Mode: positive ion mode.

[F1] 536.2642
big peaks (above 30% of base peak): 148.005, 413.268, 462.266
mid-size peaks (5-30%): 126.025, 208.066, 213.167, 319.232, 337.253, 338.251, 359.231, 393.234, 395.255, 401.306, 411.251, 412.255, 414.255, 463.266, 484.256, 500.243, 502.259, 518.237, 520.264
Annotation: Likely formula C26H43NO7S ([M+Na]+, ion C26H43NNaO7S+). Likely class: Steroids and steroid derivatives. RT 249 s.
Possible structures for C26H43NO7S [M+Na]+ (probability): CC(CCC(=O)NCCS(=O)(=O)O)C1CCC2C3C(O)CC4CC(=O)CCC4(C)C3CC(O)C12C (0.18); other (0.82)
Assigned peaks: 412.255 C24H37NaO4+•; 395.255 C24H36NaO3+; 213.167 C13H25S+; 148.005 C2H7NNaO3S+

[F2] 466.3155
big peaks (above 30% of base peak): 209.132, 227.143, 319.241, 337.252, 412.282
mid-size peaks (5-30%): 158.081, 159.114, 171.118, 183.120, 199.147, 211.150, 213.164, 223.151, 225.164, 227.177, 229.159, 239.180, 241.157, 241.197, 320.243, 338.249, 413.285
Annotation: Formula C26H43NO6, ion [M+H]+. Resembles glycocholic acid (CC(CCC(=O)NCC(=O)O)C1CCC2C3C(O)CC4CC(O)CCC4(C)C3CC(O)C12C) but not peak for peak; possibly an isomer. RT 273 s.
Assigned peaks: 412.282 C26H38NO3+ (3 H2O lost); 337.252 C24H33O+; 319.241 C24H31+; 241.157 C17H21O+; 239.180 C18H23+; 229.159 C16H21O+; 227.143 C16H19O+; 225.164 C17H21+; 213.164 C16H21+; 209.132 C16H17+; 199.147 C15H19+; 158.081 C7H12NO3+

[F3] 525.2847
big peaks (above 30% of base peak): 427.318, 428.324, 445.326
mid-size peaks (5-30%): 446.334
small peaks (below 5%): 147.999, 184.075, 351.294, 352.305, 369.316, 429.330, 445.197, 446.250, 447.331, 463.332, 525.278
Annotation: Likely formula C26H46O7S ([M+Na]+, ion C26H46NaO7S+). Likely class: Steroids and steroid derivatives. RT 311 s.
Assigned peaks: 445.326 C26H46NaO4+ (SO3 lost); 428.324 C26H45NaO3+•; 427.318 C26H44NaO3+ (H2O4S lost)

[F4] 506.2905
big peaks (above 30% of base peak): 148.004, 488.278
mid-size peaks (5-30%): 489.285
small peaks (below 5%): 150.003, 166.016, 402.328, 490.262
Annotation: Likely formula C26H45NO5S ([M+Na]+, ion C26H45NNaO5S+). RT 320 s.
Possible structures for C26H45NO5S [M+Na]+ (probability): CC(CCC(=O)NCCS(=O)(=O)O)C1CCC2C3C(O)CC4CCCCC4(C)C3CCC12C (0.08); CC(CCC(=O)NCCS(=O)(=O)O)C1CCC2C3CCC4CC(O)CCC4(C)C3CC(C)C12 (0.04); other (0.88)
Assigned peaks: 490.262 C25H41NNaO5S+ (CH4 lost); 489.285 C26H44NNaO4S+•; 488.278 C26H43NNaO4S+ (H2O lost); 148.004 C2H7NNaO3S+

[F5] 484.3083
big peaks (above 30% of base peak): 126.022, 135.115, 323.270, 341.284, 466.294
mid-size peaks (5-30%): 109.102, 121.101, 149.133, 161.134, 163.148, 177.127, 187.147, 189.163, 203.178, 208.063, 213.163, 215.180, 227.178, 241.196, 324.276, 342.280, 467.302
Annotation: Taurolithocholic acid, C26H45NO5S, [M+H]+, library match (level 2). SMILES CC(CCC(=O)NCCS(=O)(=O)O)C1CCC2C3CCC4CC(O)CCC4(C)C3CCC12C. Compound class: Lipids and lipid-like molecules / Steroids and steroid derivatives. RT 322 s.
Assigned peaks: 341.284 C24H37O+; 241.196 C18H25+; 227.178 C17H23+; 215.180 C16H23+; 213.163 C16H21+; 208.063 C7H14NO4S+ (piece *C(C)CCC(=O)NCCS(=O)(=O)O); 203.178 C15H23+; 189.163 C14H21+; 187.147 C14H19+; 177.127 C12H17O+; 163.148 C12H19+; 149.133 C11H17+; 126.022 C2H8NO3S+; 121.101 C9H13+; 109.102 C8H13+

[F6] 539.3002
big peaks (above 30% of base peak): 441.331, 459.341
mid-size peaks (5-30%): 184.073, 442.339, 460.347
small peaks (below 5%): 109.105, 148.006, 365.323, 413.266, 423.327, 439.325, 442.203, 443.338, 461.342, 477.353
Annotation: Likely formula C27H48O7S ([M+Na]+, ion C27H48NaO7S+). RT 328 s.
Assigned peaks: 459.341 C27H48NaO4+ (SO3 lost); 443.338 C25H47O6+ (C2HNaOS lost); 442.339 C27H47NaO3+•; 441.331 C27H46NaO3+ (H2O4S lost); 184.073 C9H12O4+•

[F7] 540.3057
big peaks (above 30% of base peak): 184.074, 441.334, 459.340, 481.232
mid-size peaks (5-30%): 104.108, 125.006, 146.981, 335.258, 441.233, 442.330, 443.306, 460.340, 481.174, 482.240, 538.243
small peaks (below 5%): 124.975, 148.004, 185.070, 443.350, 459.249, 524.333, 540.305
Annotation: The ion is C26H48NNaO7P+. Likely class: Glycerophospholipids. RT 332 s.
Assigned peaks: 540.305 precursor; 481.232 C23H39NaO7P+ (C3H9N lost); 460.340 C26H47NNaO4+ (HPO3 lost); 442.330 C26H45NNaO3+ (H3PO4 lost); 146.981 C2H5NaO4P+

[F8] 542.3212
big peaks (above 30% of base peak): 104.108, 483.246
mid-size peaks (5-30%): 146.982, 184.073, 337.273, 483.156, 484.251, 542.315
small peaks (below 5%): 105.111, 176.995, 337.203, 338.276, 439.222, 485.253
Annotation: Likely formula C26H50NO7P ([M+Na]+, ion C26H50NNaO7P+). Likely class: Glycerophospholipids. RT 345 s.
Assigned peaks: 542.315 precursor; 483.246 C23H41NaO7P+ (C3H9N lost); 146.982 C2H5NaO4P+; 104.108 C5H14NO+

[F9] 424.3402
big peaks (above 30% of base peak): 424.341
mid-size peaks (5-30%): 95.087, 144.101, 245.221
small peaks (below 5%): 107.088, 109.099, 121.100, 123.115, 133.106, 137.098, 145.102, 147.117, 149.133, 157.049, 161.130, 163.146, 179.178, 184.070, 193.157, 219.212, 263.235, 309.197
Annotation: The ion is C25H46NO4+. RT 348 s.
Assigned peaks: 424.341 precursor; 263.235 C18H31O+; 219.212 C16H27+; 193.157 C13H21O+; 157.049 C7H9O4+; 149.133 C11H17+; 147.117 C11H15+; 144.101 C7H14NO2+; 121.100 C9H13+; 95.087 C7H11+

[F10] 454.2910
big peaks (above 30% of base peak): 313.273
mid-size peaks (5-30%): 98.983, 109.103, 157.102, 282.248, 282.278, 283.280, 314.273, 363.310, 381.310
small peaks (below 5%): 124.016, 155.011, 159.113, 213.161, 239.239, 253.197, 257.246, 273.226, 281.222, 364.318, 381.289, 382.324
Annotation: Lipid: LPE 16:0 (C21H44NO7P, [M+H]+). Branching and the place of the chain on the backbone are not determined. RT 351 s.
Assigned peaks: 313.273 C19H37O3+; 282.278 C18H36NO+; 157.102 C12H13+; 155.011 C3H8O5P+; 98.983 H4O4P+

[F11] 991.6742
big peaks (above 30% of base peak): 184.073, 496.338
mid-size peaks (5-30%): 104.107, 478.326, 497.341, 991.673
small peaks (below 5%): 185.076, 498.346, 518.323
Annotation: The ion is C48H101N2O14P2+. Likely class: Glycerophospholipids. RT 356 s.
Assigned peaks: 991.673 precursor; 496.338 C24H51NO7P+; 184.073 C5H15NO4P+; 104.107 C5H14NO+

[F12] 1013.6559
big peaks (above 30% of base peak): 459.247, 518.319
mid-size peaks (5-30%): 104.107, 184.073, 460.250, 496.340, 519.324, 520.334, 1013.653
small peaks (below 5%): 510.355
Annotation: The ion is C48H100N2NaO14P2+. Likely class: Glycerophospholipids. RT 356 s.
Assigned peaks: 1013.653 precursor; 104.107 C5H14NO+

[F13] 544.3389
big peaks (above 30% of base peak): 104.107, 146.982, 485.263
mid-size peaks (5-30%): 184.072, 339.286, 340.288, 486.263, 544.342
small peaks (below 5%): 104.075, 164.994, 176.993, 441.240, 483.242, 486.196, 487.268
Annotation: Likely formula C26H52NO7P ([M+Na]+, ion C26H52NNaO7P+). RT 361 s.
Assigned peaks: 544.342 precursor; 485.263 C23H43NaO7P+ (C3H9N lost); 339.286 C19H40NaO3+; 146.982 C2H5NaO4P+; 104.107 C5H14NO+

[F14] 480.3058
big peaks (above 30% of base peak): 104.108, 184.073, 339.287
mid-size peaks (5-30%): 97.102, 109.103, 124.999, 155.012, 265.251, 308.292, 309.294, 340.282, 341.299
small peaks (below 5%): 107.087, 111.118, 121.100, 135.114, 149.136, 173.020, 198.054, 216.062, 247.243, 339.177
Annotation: The ion is C23H47NO7P+. Likely class: Glycerophospholipids. RT 363 s.
Assigned peaks: 340.282 C20H38NO3+; 339.287 C21H39O3+; 265.251 C18H33O+; 184.073 C5H15NO4P+; 173.020 C3H10O6P+; 124.999 C2H6O4P+; 104.108 C5H14NO+; 97.102 C7H13+

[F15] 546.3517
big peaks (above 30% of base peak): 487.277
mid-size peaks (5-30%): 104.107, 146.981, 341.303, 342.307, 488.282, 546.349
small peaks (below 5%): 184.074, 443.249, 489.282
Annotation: Lipid LPC 18:0 (C26H54NO7P, [M+Na]+), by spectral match. Class: lysophosphatidylcholine. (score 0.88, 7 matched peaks). RT 384 s.
Assigned peaks: 546.349 precursor; 487.277 C23H45NaO7P+ (C3H9N lost); 341.303 C21H41O3+; 146.981 C2H5NaO4P+; 104.107 C5H14NO+

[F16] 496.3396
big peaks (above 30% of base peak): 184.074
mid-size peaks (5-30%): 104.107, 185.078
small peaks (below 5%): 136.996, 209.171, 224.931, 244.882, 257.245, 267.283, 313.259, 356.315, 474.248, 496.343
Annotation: Fragments are those of a lysophosphatidylcholine. Mass fits LPC 16:0, C24H50NO7P, as [M+H]+. RT 394 s.
Assigned peaks: 496.343 precursor; 184.074 C12H10NO+; 104.107 C5H14NO+

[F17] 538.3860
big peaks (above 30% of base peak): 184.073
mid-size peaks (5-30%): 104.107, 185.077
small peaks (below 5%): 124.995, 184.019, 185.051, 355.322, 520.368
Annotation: [M+H]+ of LPC 19:0, C27H56NO7P (rule-based lipid annotation). RT 395 s.
Assigned peaks: 184.073 C5H15NO4P+; 104.107 C5H14NO+

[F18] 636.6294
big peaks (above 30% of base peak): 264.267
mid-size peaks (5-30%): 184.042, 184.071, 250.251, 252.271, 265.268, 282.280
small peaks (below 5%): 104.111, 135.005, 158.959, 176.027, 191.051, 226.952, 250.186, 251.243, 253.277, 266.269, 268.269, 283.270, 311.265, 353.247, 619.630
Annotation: Level 3: Cer 18:1;O2/23:0 | C41H81NO3 | [M+H]+. Double-bond positions are not determined. RT 464 s.
Assigned peaks: 282.280 C18H36NO+; 264.267 C18H34N+

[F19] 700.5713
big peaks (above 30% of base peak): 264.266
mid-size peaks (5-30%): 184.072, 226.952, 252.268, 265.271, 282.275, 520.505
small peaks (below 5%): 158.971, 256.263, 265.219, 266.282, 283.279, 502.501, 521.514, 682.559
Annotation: hexosylceramide; HexCer 18:1;O2/16:0; C40H77NO8; [M+H]+. RT 522 s.
Assigned peaks: 520.505 C34H66NO2+; 264.266 C18H34N+; 252.268 C17H34N+

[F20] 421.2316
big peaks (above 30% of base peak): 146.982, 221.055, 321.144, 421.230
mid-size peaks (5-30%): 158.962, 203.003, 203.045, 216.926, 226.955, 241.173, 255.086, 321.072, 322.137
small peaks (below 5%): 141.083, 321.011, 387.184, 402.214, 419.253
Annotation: Likely formula C18H39O7P ([M+Na]+, ion C18H39NaO7P+). Likely class: Organic phosphoric acids and derivatives. RT 554 s.
Possible structures for C18H39O7P [M+Na]+ (probability): Tri(butoxyethyl)phosphate, CCCCOCCOP(=O)(OCCOCCCC)OCCOCCCC (0.17); other (0.83)
Assigned peaks: 421.230 precursor; 321.144 C12H27NaO6P+; 221.055 C6H15NaO5P+; 146.982 C2H5NaO4P+

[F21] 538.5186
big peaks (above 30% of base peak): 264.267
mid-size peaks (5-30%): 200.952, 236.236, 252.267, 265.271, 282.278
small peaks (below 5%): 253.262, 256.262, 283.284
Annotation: Cer 18:1;O2/16:0, C34H67NO3, [M+H]+; ceramide by its class-specific fragments. Double-bond positions are not determined. RT 566 s.
Assigned peaks: 282.278 C18H36NO+; 264.267 C18H34N+; 256.262 C16H34NO+; 252.267 C17H34N+; 236.236 C16H30N+

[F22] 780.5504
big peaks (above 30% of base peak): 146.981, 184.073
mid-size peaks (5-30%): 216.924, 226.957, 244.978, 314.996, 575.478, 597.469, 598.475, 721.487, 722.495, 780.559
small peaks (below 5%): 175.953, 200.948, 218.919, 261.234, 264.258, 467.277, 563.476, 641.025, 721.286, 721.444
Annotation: Likely formula C44H78NO8P ([M+H]+, ion C44H79NO8P+). Likely class: Glycerophospholipids. RT 576 s.
Assigned peaks: 780.559 precursor; 575.478 C33H68O5P+; 184.073 C5H15NO4P+

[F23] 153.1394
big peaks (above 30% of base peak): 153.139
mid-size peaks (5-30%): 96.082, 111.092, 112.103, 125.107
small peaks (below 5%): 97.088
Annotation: The ion is C9H17N2+. Likely class: Azepanes. RT 608 s.
Assigned peaks: 153.139 precursor; 125.107 C7H13N2+ (C2H4 lost); 111.092 C6H11N2+ (C3H6 lost)

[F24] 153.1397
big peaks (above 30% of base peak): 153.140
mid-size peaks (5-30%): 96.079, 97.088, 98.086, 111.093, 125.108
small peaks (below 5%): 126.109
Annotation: The ion is C9H17N2+. RT 682 s.
Assigned peaks: 153.140 precursor; 125.108 C7H13N2+ (C2H4 lost); 111.093 C6H11N2+ (C3H6 lost)

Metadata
Source given for the study: animalia
MS platform: maXis
Preparation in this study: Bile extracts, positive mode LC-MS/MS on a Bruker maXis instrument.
Method: positive mode LC-MS/MS, maXis
Material: bile
Dataset: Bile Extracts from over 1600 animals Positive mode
